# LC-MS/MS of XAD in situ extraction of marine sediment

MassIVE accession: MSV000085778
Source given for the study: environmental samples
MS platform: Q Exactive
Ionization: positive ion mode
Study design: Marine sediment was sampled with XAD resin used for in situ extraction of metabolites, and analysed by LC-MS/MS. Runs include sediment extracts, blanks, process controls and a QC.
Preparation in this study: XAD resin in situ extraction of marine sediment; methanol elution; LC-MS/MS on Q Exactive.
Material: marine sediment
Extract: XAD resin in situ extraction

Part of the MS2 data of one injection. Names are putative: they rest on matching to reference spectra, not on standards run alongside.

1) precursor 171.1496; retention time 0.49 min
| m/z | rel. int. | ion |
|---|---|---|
| 100.1125 | 100 | C6H14N+ loss of C3H5NO |
| 171.1490 | 44 | precursor |
| 86.0970 | 5 | C5H12N+ loss of C4H7NO |
| 153.1021 | 4 |  |
| 128.1435 | 3 |  |
| 99.0922 | 3 |  |
| 85.0766 | 3 |  |
| 97.0766 | 2 |  |
| 111.0922 | 2 |  |
| 114.0918 | 2 |  |
ID: Ion C9H19N2O+, likely [M+H]+ of C9H18N2O; structure open. Estimated probability 0.93.

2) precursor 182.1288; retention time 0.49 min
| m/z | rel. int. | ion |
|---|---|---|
| 182.1289 | 100 | precursor |
| 155.1178 | 11 | C8H15N2O+ loss of HCN |
| 111.0921 | 11 | C6H11N2+ loss of C3H5NO |
| 125.1074 | 9 | C7H13N2+ loss of C2H3NO |
| 112.9669 | 8 |  |
| 155.1547 | 7 |  |
| 152.1179 | 7 | C8H14N3+ loss of CH2O |
| 176.9812 | 7 |  |
| 97.0765 | 6 | C5H9N2+ loss of C4H7NO |
| 123.0919 | 6 | C7H11N2+ loss of C2H5NO |
ID: Ion C9H16N3O+, likely [M+H]+ of C9H15N3O; structure open. Estimated probability 0.79.

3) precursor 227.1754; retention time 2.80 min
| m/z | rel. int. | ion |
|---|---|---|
| 100.1125 | 100 | C6H14N+ |
| 227.1754 | 37 | precursor |
| 209.1648 | 29 | C12H21N2O+ loss of H2O |
| 90.9772 | 8 |  |
| 83.0861 | 4 | C6H11+ |
ID: Ion formula C12H23N2O2+; adduct and structure open. Estimated probability 1.00.

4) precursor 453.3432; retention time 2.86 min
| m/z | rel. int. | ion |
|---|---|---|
| 227.1754 | 100 | C12H23N2O2+ |
| 100.1125 | 36 | C6H14N+ |
| 209.1648 | 21 | C12H21N2O+ |
ID: Ion formula C24H45N4O4+; adduct and structure open. Estimated probability 0.91.

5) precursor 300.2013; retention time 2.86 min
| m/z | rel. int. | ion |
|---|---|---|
| 89.0602 | 100 | C4H9O2+ |
| 133.0860 | 63 | C6H13O3+ |
| 283.1750 | 50 |  |
| 227.1753 | 44 |  |
| 100.1125 | 17 |  |
| 177.1121 | 17 |  |
| 209.1650 | 10 |  |
| 239.1495 | 4 | C10H23O6+ loss of C2H7NO |
| 195.1229 | 4 |  |
| 107.0707 | 2 |  |
ID: Hexaethylene glycol, OCCOCCOCCOCCOCCOCCO; C12H26O7, [M+NH4]+. No standard was run. Likely class: Organooxygen compounds. Estimated probability 0.92.
Ranked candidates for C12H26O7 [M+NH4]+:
  Hexaethylene glycol, OCCOCCOCCOCCOCCOCCO: 0.92
  not listed: 0.08

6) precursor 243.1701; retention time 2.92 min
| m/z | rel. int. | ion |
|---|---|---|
| 226.1438 | 100 | C12H20NO3+ loss of NH3 |
| 198.1489 | 54 | C11H20NO2+ loss of CH3NO |
| 98.0969 | 30 | C6H12N+ |
| 116.1074 | 11 | C6H14NO+ |
| 243.1707 | 10 | precursor |
| 81.0705 | 9 | C6H9+ |
| 99.0809 | 9 | C6H11O+ |
| 128.0709 | 8 | C6H10NO2+ |
| 100.0764 | 6 | C5H10NO+ |
| 111.0446 | 5 | C6H7O2+ |
ID: Ion formula C12H23N2O3+; adduct and structure open. Estimated probability 1.00.
Ranked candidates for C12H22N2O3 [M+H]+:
  NC(=O)CCCCC(=O)NCCCCCC=O (in silico): 0.11
  not listed: 0.89

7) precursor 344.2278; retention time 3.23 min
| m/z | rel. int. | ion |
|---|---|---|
| 89.0603 | 100 | C4H9O2+ |
| 133.0860 | 69 | C6H13O3+ |
| 327.2011 | 37 |  |
| 177.1121 | 14 | C8H17O4+ |
| 239.1484 | 3 |  |
| 283.1760 | 3 |  |
| 87.0446 | 3 |  |
| 221.1386 | 2 |  |
ID: heptaethylene glycol, OCCOCCOCCOCCOCCOCCOCCO; C14H30O8, [M+NH4]+. No standard was run. Likely class: Organooxygen compounds. Estimated probability 0.96.
Ranked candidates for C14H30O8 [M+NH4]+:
  heptaethylene glycol, OCCOCCOCCOCCOCCOCCOCCO: 0.96
  not listed: 0.04

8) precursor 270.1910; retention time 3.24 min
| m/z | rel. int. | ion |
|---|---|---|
| 103.0758 | 100 | C5H11O2+ |
| 253.1645 | 73 | C11H25O6+ loss of NH3 |
| 89.0603 | 64 | C4H9O2+ |
| 133.0861 | 50 | C6H13O3+ |
| 147.1016 | 29 | C7H15O3+ |
| 177.1125 | 9 | C8H17O4+ loss of C3H11NO2 |
| 165.1123 | 4 |  |
| 209.1383 | 3 |  |
ID: 2,5,8,11,14-Pentaoxahexadecan-16-ol, COCCOCCOCCOCCOCCO; C11H24O6, [M+NH4]+. No standard was run. Likely class: Organooxygen compounds. Estimated probability 0.95.
Ranked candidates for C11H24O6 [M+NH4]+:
  2,5,8,11,14-Pentaoxahexadecan-16-ol, COCCOCCOCCOCCOCCO: 0.95
  not listed: 0.05

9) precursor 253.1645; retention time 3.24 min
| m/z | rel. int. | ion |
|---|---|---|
| 103.0757 | 100 | C5H11O2+ |
| 89.0603 | 67 | C4H9O2+ |
| 133.0861 | 30 | C6H13O3+ |
| 147.1021 | 20 | C7H15O3+ |
| 235.1317 | 7 |  |
| 107.0859 | 6 | C8H11+ |
| 81.0706 | 5 | C6H9+ |
| 253.1631 | 5 | precursor |
| 105.0701 | 5 | C8H9+ |
| 121.1004 | 5 |  |
ID: Ion formula C11H25O6+; adduct and structure open. Likely class: Organooxygen compounds. Estimated probability 1.00. May be an in-source fragment of 8.

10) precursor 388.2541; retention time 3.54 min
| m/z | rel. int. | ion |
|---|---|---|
| 89.0602 | 100 | C4H9O2+ |
| 133.0860 | 65 | C6H13O3+ |
| 371.2275 | 22 | C16H35O9+ loss of NH3 |
| 177.1122 | 19 | C8H17O4+ |
| 87.0446 | 4 |  |
| 283.1740 | 3 |  |
| 327.2031 | 3 |  |
| 239.1494 | 2 |  |
| 221.1387 | 2 |  |
ID: Octaethylene glycol, OCCOCCOCCOCCOCCOCCOCCOCCO or a close isomer (C16H34O9, [M+NH4]+). Likely class: Organooxygen compounds. Estimated probability 0.93.
Ranked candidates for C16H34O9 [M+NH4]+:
  Octaethylene glycol, OCCOCCOCCOCCOCCOCCOCCOCCO: 0.46
  not listed: 0.54

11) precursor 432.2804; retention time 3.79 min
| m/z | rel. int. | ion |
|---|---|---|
| 89.0602 | 100 | C4H9O2+ |
| 133.0860 | 69 | C6H13O3+ |
| 415.2536 | 17 |  |
| 177.1122 | 17 | C8H17O4+ |
| 87.0446 | 6 | C4H7O2+ |
| 221.1383 | 3 |  |
| 131.0703 | 3 |  |
| 371.2283 | 2 |  |
| 327.2017 | 2 |  |
ID: Nonaethylene glycol, OCCOCCOCCOCCOCCOCCOCCOCCOCCO or a close isomer (C18H38O10, [M+NH4]+). Likely class: Organooxygen compounds. Estimated probability 0.94.
Ranked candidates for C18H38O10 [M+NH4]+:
  Nonaethylene glycol, OCCOCCOCCOCCOCCOCCOCCOCCOCCO: 0.44
  not listed: 0.56

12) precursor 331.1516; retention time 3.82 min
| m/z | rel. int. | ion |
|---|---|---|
| 89.0602 | 100 | C4H9O2+ |
| 145.1223 | 39 | C8H17O2+ |
| 98.9846 | 18 | H4O4P+ |
| 187.0367 | 14 | C4H12O6P+ |
| 331.1508 | 11 | precursor |
| 243.0988 | 7 |  |
| 101.0964 | 7 | C6H13O+ |
| 125.0001 | 5 | C2H6O4P+ |
| 83.0862 | 3 |  |
| 169.0260 | 3 |  |
ID: Ion C12H28O8P+, likely [M+H]+ of C12H27O8P; structure open. Likely class: Organic phosphoric acids and derivatives. Estimated probability 0.99.
Ranked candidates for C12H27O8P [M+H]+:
  CCCCOCCOCCOP(=O)(O)OCCOCCO (in silico): 0.19
  CCCCOCCOCCOCCOCCOP(=O)(O)O: 0.03
  not listed: 0.78

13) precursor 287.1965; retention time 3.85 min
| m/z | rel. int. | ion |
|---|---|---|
| 142.1227 | 100 | C8H16NO+ |
| 269.1856 | 57 |  |
| 100.1125 | 40 | C6H14N+ |
| 210.1488 | 21 | C12H20NO2+ loss of C2H7NO2 |
| 228.1594 | 15 | C12H22NO3+ loss of C2H5NO |
| 159.1492 | 14 | C8H19N2O+ |
| 287.1964 | 12 | precursor |
| 83.0860 | 5 | C6H11+ |
| 182.1540 | 5 | C11H20NO+ |
| 240.9101 | 4 |  |
ID: Ion C14H27N2O4+, likely [M+H]+ of C14H26N2O4; structure open. Likely class: Fatty Acyls. Estimated probability 0.96.
Ranked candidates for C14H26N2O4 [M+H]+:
  CC(=O)NCCCCCCNC(=O)CCCCC(=O)O (in silico): 0.17
  not listed: 0.83

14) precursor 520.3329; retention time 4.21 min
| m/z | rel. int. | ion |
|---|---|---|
| 89.0602 | 100 | C4H9O2+ |
| 133.0860 | 76 | C6H13O3+ |
| 177.1122 | 17 | C8H17O4+ |
| 503.3073 | 12 | C22H47O12+ loss of NH3 |
| 87.0446 | 10 | C4H7O2+ |
| 131.0702 | 4 | C6H11O3+ |
| 221.1385 | 3 | C10H21O5+ |
| 283.1750 | 3 |  |
| 175.0966 | 2 | C8H15O4+ |
ID: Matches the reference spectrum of undecaethylene glycol. Formula C22H46O12, ion [M+NH4]+, structure OCCOCCOCCOCCOCCOCCOCCOCCOCCOCCOCCO. Class: Organic oxygen compounds / Organooxygen compounds.

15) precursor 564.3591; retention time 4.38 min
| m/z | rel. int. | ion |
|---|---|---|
| 89.0603 | 100 | C4H9O2+ |
| 133.0860 | 61 | C6H13O3+ |
| 177.1120 | 15 | C8H17O4+ |
| 87.0446 | 11 | C4H7O2+ |
| 547.3323 | 7 | C24H51O13+ loss of NH3 |
| 131.0705 | 4 | C6H11O3+ |
| 221.1383 | 3 | C10H21O5+ |
ID: Putatively dodecaethylene glycol (C24H50O13, [M+NH4]+): O(CCOCCOCCOCCOCCOCCO)CCOCCOCCOCCOCCOCCO. (Organic oxygen compounds / Organooxygen compounds)

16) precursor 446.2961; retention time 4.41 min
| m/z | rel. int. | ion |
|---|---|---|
| 103.0758 | 100 | C5H11O2+ |
| 89.0603 | 78 | C4H9O2+ |
| 133.0861 | 67 | C6H13O3+ |
| 147.1015 | 30 | C7H15O3+ |
| 177.1123 | 16 | C8H17O4+ |
| 429.2696 | 14 | C19H41O10+ loss of NH3 |
| 446.2968 | 4 | precursor |
| 87.0448 | 4 | C4H7O2+ |
| 117.0914 | 3 |  |
| 252.8914 | 3 |  |
ID: Ion C19H44NO10+, likely [M+NH4]+ of C19H40O10; structure open. Likely class: Organooxygen compounds. Estimated probability 0.98.
Ranked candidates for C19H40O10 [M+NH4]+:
  nonaethylene glycol monomethyl ether, COCCOCCOCCOCCOCCOCCOCCOCCOCCO: 0.50
  not listed: 0.50

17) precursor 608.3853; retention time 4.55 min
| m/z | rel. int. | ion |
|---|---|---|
| 89.0603 | 100 | C4H9O2+ |
| 133.0861 | 67 | C6H13O3+ |
| 177.1123 | 18 | C8H17O4+ |
| 87.0446 | 16 | C4H7O2+ |
| 591.3587 | 6 |  |
| 131.0708 | 4 |  |
| 175.0970 | 3 |  |
ID: [M+NH4]+ of C26H54O14. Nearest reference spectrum HO-PEG13-OH, OCCOCCOCCOCCOCCOCCOCCOCCOCCOCCOCCOCCOCCO; the fit is partial, so an isomer is as likely.

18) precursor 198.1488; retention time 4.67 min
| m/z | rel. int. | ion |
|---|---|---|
| 91.0548 | 100 | C7H7+ |
| 170.1540 | 66 | C10H20NO+ loss of CO |
| 198.1492 | 13 | precursor |
| 88.1127 | 7 | C5H14N+ |
| 181.1011 | 5 |  |
| 133.9682 | 4 |  |
| 106.0656 | 4 |  |
| 152.1434 | 3 |  |
| 85.0654 | 3 |  |
| 180.1385 | 3 |  |
ID: Ion formula C11H20NO2+; adduct and structure open. Estimated probability 1.00.

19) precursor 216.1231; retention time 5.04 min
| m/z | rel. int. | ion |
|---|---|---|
| 199.0965 | 100 | C10H15O4+ loss of NH3 |
| 139.0754 | 71 | C8H11O2+ loss of C2H7NO2 |
| 111.0808 | 25 | C7H11O+ |
ID: Ion formula C10H18NO4+; adduct and structure open. Estimated probability 1.00.

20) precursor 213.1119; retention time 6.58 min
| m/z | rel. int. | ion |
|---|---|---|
| 139.0754 | 100 | C8H11O2+ loss of C3H6O2 |
| 111.0807 | 49 | C7H11O+ |
| 213.1119 | 15 | precursor |
| 199.0967 | 15 | C10H15O4+ loss of CH2 |
| 135.0805 | 9 | C9H11O+ loss of C2H6O3 |
| 83.0862 | 8 | C6H11+ |
| 82.9454 | 7 |  |
| 137.0961 | 6 | C9H13O+ loss of C2H4O3 |
| 157.0489 | 6 |  |
| 93.0703 | 5 | C7H9+ |
ID: Ion formula C11H17O4+; adduct and structure open. Estimated probability 0.99.

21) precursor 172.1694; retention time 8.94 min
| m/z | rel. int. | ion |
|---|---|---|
| 172.1695 | 100 | precursor |
| 88.0763 | 22 | C4H10NO+ loss of C6H12 |
| 102.0918 | 11 | C5H12NO+ loss of C5H10 |
| 148.9772 | 5 |  |
| 130.9665 | 4 |  |
| 101.1159 | 3 |  |
| 116.1071 | 2 | C6H14NO+ loss of C4H8 |
| 100.1123 | 2 | C6H14N+ loss of C4H8O |
| 88.9531 | 1 |  |
| 143.1505 | 1 |  |
ID: Ion C10H22NO+, likely [M+H]+ of C10H21NO; structure open. Estimated probability 0.97.
Ranked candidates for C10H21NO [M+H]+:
  Decanamide, CCCCCCCCCC(N)=O: 0.12
  N,N-Dimethyloctanamide, CCCCCCCC(=O)N(C)C: 0.07
  not listed: 0.81

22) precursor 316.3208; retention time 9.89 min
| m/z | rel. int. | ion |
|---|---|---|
| 316.3208 | 100 | precursor |
| 106.0866 | 24 |  |
| 88.0762 | 12 |  |
| 85.1018 | 2 | C6H13+ |
| 298.3091 | 1 |  |
| 80.9482 | 1 |  |
ID: Ion formula C19H42NO2+; adduct and structure open. Estimated probability 1.00.

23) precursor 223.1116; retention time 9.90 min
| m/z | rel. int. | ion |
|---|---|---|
| 223.1117 | 100 | precursor |
| 145.0648 | 93 | C10H9O+ loss of C6H6 |
| 105.0339 | 88 | C7H5O+ |
| 205.1012 | 50 | C16H13+ loss of H2O |
| 117.0701 | 32 | C9H9+ |
| 204.0932 | 11 | C16H12+• |
| 203.0856 | 9 |  |
| 190.0773 | 8 |  |
| 95.0495 | 7 | C6H7O+ |
| 91.0548 | 6 | C7H7+ |
ID: Ion C16H15O+, likely [M+H]+ of C16H14O; structure open. Estimated probability 0.90.
Ranked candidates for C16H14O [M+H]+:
  Dypnone, CC(=CC(=O)c1ccccc1)c1ccccc1: 0.27
  2-methyl-1,3-diphenylprop-2-en-1-one, CC(=Cc1ccccc1)C(=O)c1ccccc1: 0.04
  not listed: 0.69

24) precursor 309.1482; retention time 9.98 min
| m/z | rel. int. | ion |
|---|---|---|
| 133.0649 | 100 | C9H9O+ |
| 147.0440 | 83 | C9H7O2+ |
| 131.0492 | 45 | C9H7O+ |
| 203.0703 | 42 | C12H11O3+ |
| 309.1484 | 25 | precursor |
| 291.1382 | 21 | C20H19O2+ loss of H2O |
| 119.0857 | 10 | C9H11+ |
| 175.0752 | 10 | C11H11O2+ |
| 189.0552 | 7 | C11H9O3+ |
| 189.0912 | 6 | C12H13O2+ |
ID: Ion formula C20H21O3+; adduct and structure open. Estimated probability 0.99.

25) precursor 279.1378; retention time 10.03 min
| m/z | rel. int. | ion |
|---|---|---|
| 155.0491 | 100 | C11H7O+ |
| 173.0598 | 86 | C11H9O2+ |
| 279.1382 | 81 | precursor |
| 133.0649 | 51 | C9H9O+ |
| 219.0569 | 40 |  |
| 80.9485 | 40 |  |
| 131.0491 | 27 | C9H7O+ |
| 159.0805 | 20 | C11H11O+ |
| 237.1274 | 18 | C17H17O+ loss of C2H2O |
| 149.0237 | 17 |  |
ID: Ion formula C19H19O2+; adduct and structure open. Estimated probability 0.98.

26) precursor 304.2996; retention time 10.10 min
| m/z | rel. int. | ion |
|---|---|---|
| 304.2997 | 100 | precursor |
| 91.0547 | 41 | C7H7+ |
| 212.2372 | 25 | C14H30N+ loss of C7H8 |
| 133.0651 | 1 |  |
| 90.9772 | 1 |  |
ID: Benzododecinium, CCCCCCCCCCCC[N+](C)(C)Cc1ccccc1 or a close isomer (C21H38N, [M]+). Likely class: Benzene and substituted derivatives. Estimated probability 0.97.
Ranked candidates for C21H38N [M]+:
  Benzododecinium, CCCCCCCCCCCC[N+](C)(C)Cc1ccccc1: 0.97
  not listed: 0.03

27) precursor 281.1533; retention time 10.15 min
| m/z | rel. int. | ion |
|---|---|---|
| 133.0649 | 100 | C9H9O+ |
| 175.0753 | 69 | C11H11O2+ |
| 91.0547 | 57 | C7H7+ |
| 239.1427 | 53 |  |
| 157.0648 | 50 | C11H9O+ |
| 105.0702 | 39 | C8H9+ |
| 105.0339 | 36 | C7H5O+ |
| 281.1529 | 28 | precursor |
| 119.0856 | 19 | C9H11+ |
| 147.0805 | 14 | C10H11O+ |
ID: Ion formula C19H21O2+; adduct and structure open. Estimated probability 0.99.

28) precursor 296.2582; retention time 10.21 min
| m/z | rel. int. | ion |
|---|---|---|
| 141.1274 | 100 | C9H17O+ |
| 81.0705 | 77 | C6H9+ |
| 279.2315 | 72 |  |
| 183.1378 | 58 | C11H19O2+ |
| 121.1014 | 41 | C9H13+ |
| 296.2590 | 31 | precursor |
| 123.1172 | 30 | C9H15+ |
| 95.0859 | 26 | C7H11+ |
| 261.2218 | 25 | C18H29O+ loss of H2O + NH3 |
| 109.1014 | 19 | C8H13+ |
ID: Ion formula C18H34NO2+; adduct and structure open. Estimated probability 1.00.

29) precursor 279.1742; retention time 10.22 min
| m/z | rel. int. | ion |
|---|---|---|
| 133.0649 | 100 | C9H9O+ |
| 279.1740 | 13 | precursor |
| 173.0961 | 10 | C12H13O+ |
| 131.0493 | 9 | C9H7O+ |
| 219.0569 | 6 |  |
| 145.1013 | 4 |  |
| 123.0808 | 3 |  |
| 80.9485 | 3 |  |
| 119.0858 | 2 |  |
| 149.0233 | 2 |  |
ID: Ion formula C20H23O+; adduct and structure open. Estimated probability 0.99.

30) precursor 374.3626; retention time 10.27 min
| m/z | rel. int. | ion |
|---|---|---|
| 374.3629 | 100 | precursor |
| 312.3260 | 43 | C20H42NO+ loss of C2H6O2 |
| 105.0339 | 13 |  |
| 209.0961 | 10 |  |
| 88.0762 | 7 | C4H10NO+ |
| 102.0917 | 6 | C5H12NO+ |
| 106.0373 | 5 |  |
| 356.3522 | 3 |  |
| 298.1305 | 2 |  |
| 131.0492 | 1 |  |
ID: Ion C22H48NO3+, likely [M+H]+ of C22H47NO3; structure open. Estimated probability 0.89.
Ranked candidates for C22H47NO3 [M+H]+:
  2-[hexadecyl-[2-(2-hydroxyethoxy)ethyl]amino]ethanol, CCCCCCCCCCCCCCCCN(CCO)CCOCCO: 0.41
  not listed: 0.59
